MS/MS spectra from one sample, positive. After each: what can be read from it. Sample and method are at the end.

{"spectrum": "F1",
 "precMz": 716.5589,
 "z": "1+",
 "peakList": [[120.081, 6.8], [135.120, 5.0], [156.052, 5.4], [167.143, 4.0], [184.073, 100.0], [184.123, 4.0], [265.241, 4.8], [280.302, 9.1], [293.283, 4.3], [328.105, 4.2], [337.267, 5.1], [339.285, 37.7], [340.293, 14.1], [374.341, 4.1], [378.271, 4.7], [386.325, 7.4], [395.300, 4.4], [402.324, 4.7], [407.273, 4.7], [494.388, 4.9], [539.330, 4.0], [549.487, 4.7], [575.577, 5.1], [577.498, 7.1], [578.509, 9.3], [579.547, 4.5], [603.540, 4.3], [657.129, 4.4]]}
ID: Level 3: PC O-32:2 | C40H78NO7P | [M+H]+. RT = 8.4 min.
Fragment ions: 120.081 C8H10N+ | 184.073 C5H15NO4P+ | 293.283 C20H37O+ | 374.341 C25H44NO+ | 386.325 C22H44NO4+ | 575.577 C39H75O2+ | 578.509 C36H68NO4+

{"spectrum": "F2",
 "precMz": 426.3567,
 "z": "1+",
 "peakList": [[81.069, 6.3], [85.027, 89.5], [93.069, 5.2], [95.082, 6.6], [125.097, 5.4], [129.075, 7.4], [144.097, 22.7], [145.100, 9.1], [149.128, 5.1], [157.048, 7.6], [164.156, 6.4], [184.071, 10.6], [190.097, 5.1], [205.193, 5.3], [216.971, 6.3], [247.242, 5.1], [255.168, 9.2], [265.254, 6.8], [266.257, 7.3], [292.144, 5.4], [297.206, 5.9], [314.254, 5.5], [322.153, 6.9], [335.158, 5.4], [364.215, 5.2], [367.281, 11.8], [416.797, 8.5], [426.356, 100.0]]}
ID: Ion formula C25H48NO4+; adduct and structure open. Class: Fatty Acyls. RT = 7.6 min.
Fragment ions: 81.069 C6H9+ | 85.027 C4H5O2+ | 93.069 C7H9+ | 157.048 C7H9O4+ | 184.071 C9H12O4+• | 205.193 C15H25+ | 247.242 C18H31+ | 367.281 C22H39O4+ (loss of C3H9N) | 426.356 C25H48NO4+ (precursor)

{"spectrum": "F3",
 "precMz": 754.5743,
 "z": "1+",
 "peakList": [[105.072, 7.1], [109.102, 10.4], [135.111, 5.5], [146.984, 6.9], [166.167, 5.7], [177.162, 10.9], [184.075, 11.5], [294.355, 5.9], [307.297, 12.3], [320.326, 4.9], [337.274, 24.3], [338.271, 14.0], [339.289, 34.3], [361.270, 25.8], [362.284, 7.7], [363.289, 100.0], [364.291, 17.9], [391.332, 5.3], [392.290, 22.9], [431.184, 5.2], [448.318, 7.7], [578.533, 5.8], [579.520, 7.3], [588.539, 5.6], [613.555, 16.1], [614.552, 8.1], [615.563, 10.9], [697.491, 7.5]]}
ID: Ion formula C43H81NO7P+; adduct and structure open. Class: Glycerophospholipids. RT = 8.2 min.
Fragment ions: 109.102 C8H13+ | 146.984 C4H4O4P+ | 177.162 C13H21+ | 184.075 C12H10NO+ | 307.297 C21H39O+ | 339.289 C21H39O3+ | 361.270 C23H37O3+ | 362.284 C26H36N+ | 363.289 C23H39O3+ | 448.318 C23H47NO5P+ | 613.555 C41H73O3+ | 615.563 C41H75O3+

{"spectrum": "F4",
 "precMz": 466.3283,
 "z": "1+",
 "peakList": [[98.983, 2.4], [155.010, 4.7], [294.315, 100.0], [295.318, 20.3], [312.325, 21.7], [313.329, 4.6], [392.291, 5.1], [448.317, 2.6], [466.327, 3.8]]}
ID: Ion formula C23H49NO6P+; adduct and structure open. Class: Glycerophospholipids. RT = 7.6 min.
Fragment ions: 155.010 C3H8O5P+ | 294.315 C20H40N+ | 312.325 C20H42NO+ | 392.291 C20H43NO4P+ (loss of C3H6O2) | 466.327 C23H49NO6P+ (precursor)

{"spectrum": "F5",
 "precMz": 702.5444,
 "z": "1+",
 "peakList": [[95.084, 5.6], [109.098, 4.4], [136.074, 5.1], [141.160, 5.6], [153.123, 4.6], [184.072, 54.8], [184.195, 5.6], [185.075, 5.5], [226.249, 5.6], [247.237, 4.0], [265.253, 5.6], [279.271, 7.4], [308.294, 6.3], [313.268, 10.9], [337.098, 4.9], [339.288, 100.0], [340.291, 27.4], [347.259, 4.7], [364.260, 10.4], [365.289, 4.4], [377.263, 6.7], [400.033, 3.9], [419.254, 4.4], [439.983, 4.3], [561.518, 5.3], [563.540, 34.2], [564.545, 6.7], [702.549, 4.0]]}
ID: Ion formula C39H77NO7P+; adduct and structure open. Class: Glycerophospholipids. RT = 8.0 min.
Fragment ions: 95.084 C7H11+ | 136.074 C8H10NO+ | 184.072 C5H15NO4P+ | 265.253 C18H33O+ | 308.294 C20H38NO+ | 339.288 C21H39O3+ | 419.254 C21H40O6P+ | 561.518 C37H69O3+

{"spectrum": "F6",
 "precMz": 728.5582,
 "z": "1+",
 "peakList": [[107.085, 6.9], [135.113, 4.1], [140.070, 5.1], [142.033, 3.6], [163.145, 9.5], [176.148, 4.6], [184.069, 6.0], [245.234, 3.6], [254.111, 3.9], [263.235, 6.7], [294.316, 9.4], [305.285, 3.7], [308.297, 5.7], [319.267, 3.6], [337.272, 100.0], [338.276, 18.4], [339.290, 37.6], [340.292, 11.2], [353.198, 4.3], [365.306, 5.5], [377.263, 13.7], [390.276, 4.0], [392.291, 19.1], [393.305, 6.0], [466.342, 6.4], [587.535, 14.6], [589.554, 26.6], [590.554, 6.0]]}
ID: Ion formula C41H79NO7P+; adduct and structure open. Class: Glycerophospholipids. RT = 8.0 min.
Fragment ions: 107.085 C8H11+ | 140.070 C7H10NO2+ | 263.235 C18H31O+ | 337.272 C21H37O3+ | 339.290 C24H37N+• | 466.342 C27H49NO3P+ | 587.535 C39H71O3+ | 589.554 C39H73O3+

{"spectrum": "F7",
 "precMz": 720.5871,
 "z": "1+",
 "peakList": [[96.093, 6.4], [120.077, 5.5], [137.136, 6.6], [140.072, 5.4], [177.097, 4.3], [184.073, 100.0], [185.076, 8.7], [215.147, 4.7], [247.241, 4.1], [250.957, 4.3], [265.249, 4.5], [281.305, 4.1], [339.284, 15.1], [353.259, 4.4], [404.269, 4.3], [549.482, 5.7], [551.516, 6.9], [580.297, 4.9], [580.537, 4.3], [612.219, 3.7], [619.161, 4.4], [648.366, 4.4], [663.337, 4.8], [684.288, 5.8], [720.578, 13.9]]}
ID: [M+H]+ of PC O-32:0, C40H82NO7P (rule-based lipid annotation). RT = 7.8 min.
Fragment ions: 184.073 C5H15NO4P+ | 247.241 C18H31+ | 551.516 C39H67O+ | 720.578 C40H83NO7P+ (precursor)

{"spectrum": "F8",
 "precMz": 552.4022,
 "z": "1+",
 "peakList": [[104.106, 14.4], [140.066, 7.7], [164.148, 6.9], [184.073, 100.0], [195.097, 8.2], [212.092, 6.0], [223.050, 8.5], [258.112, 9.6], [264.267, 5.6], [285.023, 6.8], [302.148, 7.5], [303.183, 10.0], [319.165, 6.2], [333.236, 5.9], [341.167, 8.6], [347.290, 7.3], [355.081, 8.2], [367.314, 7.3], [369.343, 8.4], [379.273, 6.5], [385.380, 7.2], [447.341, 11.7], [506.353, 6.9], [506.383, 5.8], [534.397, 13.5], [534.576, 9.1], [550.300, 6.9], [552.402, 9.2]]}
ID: Fragments are those of a lysophosphatidylcholine. Mass fits LPC 20:0, C28H58NO7P, as [M+H]+. RT = 8.2 min.
Fragment ions: 104.106 C5H14NO+ | 184.073 C5H15NO4P+ | 223.050 C11H12O3P+ | 264.267 C18H34N+ | 302.148 C14H25NO4P+ | 552.402 C28H59NO7P+ (precursor)

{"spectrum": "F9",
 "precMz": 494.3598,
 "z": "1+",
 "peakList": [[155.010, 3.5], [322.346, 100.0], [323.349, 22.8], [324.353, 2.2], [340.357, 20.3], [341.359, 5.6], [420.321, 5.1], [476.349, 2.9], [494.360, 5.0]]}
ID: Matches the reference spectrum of LPE O-20:1: C25H52NO6P, ion [M+H]+. The chain is known only by its carbons and double bonds. Compound class: ether lysophosphatidylethanolamine. RT = 8.3 min.
Fragment ions: 155.010 C3H8O5P+ | 322.346 C22H44N+ | 340.357 C22H46NO+ | 420.321 C22H47NO4P+ (loss of C3H6O2) | 476.349 C25H51NO5P+ (loss of H2O) | 494.360 C25H53NO6P+ (precursor)

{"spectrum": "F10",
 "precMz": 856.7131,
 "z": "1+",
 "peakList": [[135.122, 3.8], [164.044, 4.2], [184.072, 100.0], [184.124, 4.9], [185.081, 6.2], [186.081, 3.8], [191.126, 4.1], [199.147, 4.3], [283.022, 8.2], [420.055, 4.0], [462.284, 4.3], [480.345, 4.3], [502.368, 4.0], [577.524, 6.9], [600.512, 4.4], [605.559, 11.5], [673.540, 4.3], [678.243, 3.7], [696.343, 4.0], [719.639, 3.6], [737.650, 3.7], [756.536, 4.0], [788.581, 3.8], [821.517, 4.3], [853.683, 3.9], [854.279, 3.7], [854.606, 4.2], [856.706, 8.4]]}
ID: ether phosphatidylcholine; PC O-42:2; C50H98NO7P; [M+H]+. RT = 8.0 min.
Fragment ions: 184.072 C5H15NO4P+ | 185.081 C9H13O4+ | 191.126 C9H19O4+ | 199.147 C15H19+ | 480.345 C24H51NO6P+ | 605.559 C36H78O4P+ | 856.706 C50H99NO7P+ (precursor)

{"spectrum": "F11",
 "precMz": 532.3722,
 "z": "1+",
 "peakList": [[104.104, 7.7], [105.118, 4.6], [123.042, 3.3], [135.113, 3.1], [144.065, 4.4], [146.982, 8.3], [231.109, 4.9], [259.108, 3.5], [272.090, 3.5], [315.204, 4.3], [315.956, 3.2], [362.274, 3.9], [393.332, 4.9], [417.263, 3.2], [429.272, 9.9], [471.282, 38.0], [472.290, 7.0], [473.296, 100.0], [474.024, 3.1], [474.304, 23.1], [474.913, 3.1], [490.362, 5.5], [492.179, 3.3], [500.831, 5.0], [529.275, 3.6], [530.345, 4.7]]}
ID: Ion C26H56NNaO6P+, likely [M+Na]+ of C26H56NO6P; structure open. Class: Glycerophospholipids. RT = 7.6 min.
Fragment ions: 144.065 C6H10NO3+ | 146.982 C4H4O4P+ | 315.204 C15H33NaO3P+ | 429.272 C21H43NaO5P+ | 473.296 C23H47NaO6P+ (loss of C3H9N)

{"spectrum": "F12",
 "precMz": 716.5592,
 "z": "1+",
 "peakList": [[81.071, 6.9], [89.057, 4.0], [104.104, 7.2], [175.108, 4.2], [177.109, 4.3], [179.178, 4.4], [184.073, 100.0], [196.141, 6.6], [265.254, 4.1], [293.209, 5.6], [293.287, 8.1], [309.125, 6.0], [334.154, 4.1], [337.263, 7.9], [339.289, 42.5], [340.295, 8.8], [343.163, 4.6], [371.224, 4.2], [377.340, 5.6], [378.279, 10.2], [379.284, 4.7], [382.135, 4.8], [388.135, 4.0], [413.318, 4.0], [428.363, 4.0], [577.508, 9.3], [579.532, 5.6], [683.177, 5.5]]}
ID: Level 3: PC O-32:2 | C40H78NO7P | [M+H]+. RT = 8.3 min.
Fragment ions: 179.178 C13H23+ | 184.073 C5H15NO4P+ | 293.209 C18H29O3+ | 334.154 C18H25NO3P+ | 339.289 C21H39O3+ | 343.163 C17H28O5P+ | 377.340 C25H45O2+ | 378.279 C26H36NO+ | 413.318 C24H46O3P+ | 579.532 C37H71O4+

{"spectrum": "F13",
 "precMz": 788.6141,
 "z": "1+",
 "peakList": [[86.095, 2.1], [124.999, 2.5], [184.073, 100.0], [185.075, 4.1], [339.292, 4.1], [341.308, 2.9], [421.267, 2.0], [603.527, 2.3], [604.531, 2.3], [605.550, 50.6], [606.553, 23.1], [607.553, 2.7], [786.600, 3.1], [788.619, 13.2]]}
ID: Level 3: PC 36:1 | C44H86NO8P | [M+H]+. RT = 7.6 min.
Fragment ions: 184.073 C5H15NO4P+ | 788.619 C44H87NO8P+ (precursor)

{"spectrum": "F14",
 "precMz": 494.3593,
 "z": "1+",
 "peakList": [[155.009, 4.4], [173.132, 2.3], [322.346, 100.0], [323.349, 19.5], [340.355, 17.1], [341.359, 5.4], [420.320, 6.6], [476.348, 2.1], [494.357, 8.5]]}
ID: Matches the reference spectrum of LPE O-20:1: C25H52NO6P, ion [M+H]+. Belongs to ether lysophosphatidylethanolamine. RT = 8.3 min.
Fragment ions: 155.009 C3H8O5P+ | 322.346 C22H44N+ | 340.355 C22H46NO+ | 420.320 C22H47NO4P+ (loss of C3H6O2) | 476.348 C25H51NO5P+ (loss of H2O) | 494.357 C25H53NO6P+ (precursor)

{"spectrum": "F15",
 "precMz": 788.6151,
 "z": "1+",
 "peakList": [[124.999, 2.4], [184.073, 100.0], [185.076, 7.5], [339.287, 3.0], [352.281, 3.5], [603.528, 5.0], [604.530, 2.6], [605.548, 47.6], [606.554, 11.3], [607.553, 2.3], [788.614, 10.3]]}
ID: PC 36:1, C44H86NO8P, [M+H]+; phosphatidylcholine by its class-specific fragments. RT = 7.7 min.
Fragment ions: 184.073 C5H15NO4P+ | 603.528 C39H71O4+ | 605.548 C39H73O4+ | 788.614 C44H87NO8P+ (precursor)

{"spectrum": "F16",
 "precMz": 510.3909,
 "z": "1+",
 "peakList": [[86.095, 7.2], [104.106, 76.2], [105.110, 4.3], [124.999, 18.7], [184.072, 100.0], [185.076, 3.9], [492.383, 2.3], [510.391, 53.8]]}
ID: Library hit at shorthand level: LPC O-18:0 | C26H56NO6P | [M+H]+. Compound class: ether lysophosphatidylcholine. RT = 7.6 min.
Fragment ions: 86.095 C5H12N+ | 104.106 C5H14NO+ | 124.999 C2H6O4P+ | 184.072 C5H15NO4P+ | 510.391 C26H57NO6P+ (precursor)

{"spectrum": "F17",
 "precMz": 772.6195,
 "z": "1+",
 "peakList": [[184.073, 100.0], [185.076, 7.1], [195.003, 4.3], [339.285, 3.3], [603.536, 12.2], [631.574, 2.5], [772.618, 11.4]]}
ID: ether phosphatidylcholine; PC O-36:2; C44H86NO7P; [M+H]+. Sum composition; the individual chains are not resolved. RT = 8.3 min.
Fragment ions: 184.073 C5H15NO4P+ | 195.003 C5H8O6P+ | 772.618 C44H87NO7P+ (precursor)

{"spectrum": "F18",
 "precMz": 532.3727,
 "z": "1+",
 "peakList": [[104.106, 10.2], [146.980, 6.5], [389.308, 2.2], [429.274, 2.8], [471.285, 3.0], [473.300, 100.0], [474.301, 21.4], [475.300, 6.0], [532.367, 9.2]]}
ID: [M+Na]+ of C26H56NO6P. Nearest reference: LPC O-18:0; the fit is partial. Compound class: ether lysophosphatidylcholine. RT = 7.6 min.
Fragment ions: 104.106 C5H14NO+ | 146.980 C2H5NaO4P+ | 473.300 C23H47NaO6P+ (loss of C3H9N) | 532.367 C26H56NNaO6P+ (precursor)

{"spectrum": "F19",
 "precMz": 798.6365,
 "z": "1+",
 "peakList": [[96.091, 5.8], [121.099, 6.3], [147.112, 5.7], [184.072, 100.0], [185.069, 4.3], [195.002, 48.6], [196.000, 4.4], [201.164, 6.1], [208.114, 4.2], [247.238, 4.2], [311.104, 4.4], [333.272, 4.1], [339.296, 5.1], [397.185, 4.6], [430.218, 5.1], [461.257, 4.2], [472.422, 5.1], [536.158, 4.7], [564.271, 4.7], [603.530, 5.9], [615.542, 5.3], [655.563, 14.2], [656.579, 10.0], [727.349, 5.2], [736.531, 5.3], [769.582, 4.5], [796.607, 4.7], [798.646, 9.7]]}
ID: ether phosphatidylcholine; PC O-38:3; C46H88NO7P; [M+H]+. RT = 7.8 min.
Fragment ions: 121.099 C9H13+ | 184.072 C5H15NO4P+ | 603.530 C39H71O4+ | 655.563 C43H75O4+

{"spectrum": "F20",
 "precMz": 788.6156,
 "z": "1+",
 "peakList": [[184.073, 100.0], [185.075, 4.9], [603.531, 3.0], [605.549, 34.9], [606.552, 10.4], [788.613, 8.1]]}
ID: phosphatidylcholine; PC 36:1; C44H86NO8P; [M+H]+. RT = 7.9 min.
Fragment ions: 184.073 C5H15NO4P+ | 605.549 C39H73O4+ | 788.613 C44H87NO8P+ (precursor)

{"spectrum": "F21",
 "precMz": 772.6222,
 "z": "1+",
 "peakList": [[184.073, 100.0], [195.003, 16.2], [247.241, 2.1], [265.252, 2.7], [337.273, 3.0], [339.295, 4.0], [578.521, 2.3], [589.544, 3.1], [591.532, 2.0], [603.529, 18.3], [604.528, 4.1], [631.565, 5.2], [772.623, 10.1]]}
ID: ether phosphatidylcholine; PC O-36:2; C44H86NO7P; [M+H]+. Only the total of carbons and double bonds is known. RT = 7.8 min.
Fragment ions: 184.073 C5H15NO4P+ | 195.003 C5H8O6P+ | 603.529 C39H71O4+ | 604.528 C38H70NO4+ | 631.565 C41H75O4+ | 772.623 C44H87NO7P+ (precursor)

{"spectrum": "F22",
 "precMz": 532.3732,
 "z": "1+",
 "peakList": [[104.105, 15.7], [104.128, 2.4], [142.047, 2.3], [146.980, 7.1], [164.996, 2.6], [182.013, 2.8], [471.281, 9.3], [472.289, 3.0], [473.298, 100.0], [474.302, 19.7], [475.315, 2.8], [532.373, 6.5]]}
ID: C26H56NO6P, [M+Na]+: LPC O-18:0 or an isomer (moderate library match). (ether lysophosphatidylcholine). RT = 7.6 min.
Fragment ions: 104.105 C5H14NO+ | 146.980 C2H5NaO4P+ | 473.298 C23H47NaO6P+ (loss of C3H9N) | 532.373 C26H56NNaO6P+ (precursor)

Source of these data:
Organism or sample type: Homo sapiens
Mass spectrometer: maXis
Study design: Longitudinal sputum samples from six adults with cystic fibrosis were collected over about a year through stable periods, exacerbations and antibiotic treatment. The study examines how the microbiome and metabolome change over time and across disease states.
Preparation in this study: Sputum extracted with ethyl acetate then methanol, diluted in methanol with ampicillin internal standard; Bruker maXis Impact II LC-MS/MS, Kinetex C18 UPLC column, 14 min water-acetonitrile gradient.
Sample metadata: extract: ethyl acetate and methanol; clinical group: cystic fibrosis; material: sputum; method: Bruker maXis Impact II, C18 reversed-phase LC-MS/MS
Dataset: Longitudinal CF Sputum Samples
MassIVE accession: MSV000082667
